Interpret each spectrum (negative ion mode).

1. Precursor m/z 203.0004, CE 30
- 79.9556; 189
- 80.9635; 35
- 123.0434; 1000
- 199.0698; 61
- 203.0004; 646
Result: Ion C7H7O5S-, likely [M-H]- of C7H8O5S; structure open. Likely class: Organic sulfuric acids and derivatives. Confidence 1.00. Eluted at 0.9 min.
Peaks: m/z 123.0434 C7H7O2- loss of SO3 | m/z 203.0004 C7H7O5S- precursor

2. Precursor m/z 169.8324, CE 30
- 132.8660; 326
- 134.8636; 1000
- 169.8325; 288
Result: Unassigned. Eluted at 1.0 min.

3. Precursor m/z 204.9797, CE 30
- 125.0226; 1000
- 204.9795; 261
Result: Ion C6H5O6S-, likely [M-H]- of C6H6O6S; structure open. Confidence 0.97. Eluted at 1.0 min.
Peaks: m/z 125.0226 C6H5O3- loss of SO3 | m/z 204.9795 C6H5O6S- precursor

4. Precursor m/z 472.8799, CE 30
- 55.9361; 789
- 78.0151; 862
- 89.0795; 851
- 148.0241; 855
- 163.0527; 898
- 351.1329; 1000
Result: Unassigned. Eluted at 1.0 min.

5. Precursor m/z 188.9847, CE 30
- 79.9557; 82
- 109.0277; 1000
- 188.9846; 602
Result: Ion C6H5O5S-, likely [M-H]- of C6H6O5S; structure open. Confidence 0.80. Eluted at 1.0 min.
Peaks: m/z 109.0277 C6H5O2- loss of SO3 | m/z 188.9846 C6H5O5S- precursor
Ranked candidates for C6H6O5S [M-H]-: 9% Quinol sulfate, O=S(=O)(O)Oc1ccc(O)cc1 | 4% Dobesilic acid, O=S(=O)(O)c1cc(O)ccc1O | 4% 2-hydroperoxybenzenesulfonic acid, O=S(=O)(O)c1ccccc1OO | 83% none of these

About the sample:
Mass spectrometer: Thermo Q Exactive Plus Orbitrap
This injection: method: HILIC, negative mode; run type: pooled QC; material: Jejunum
Project: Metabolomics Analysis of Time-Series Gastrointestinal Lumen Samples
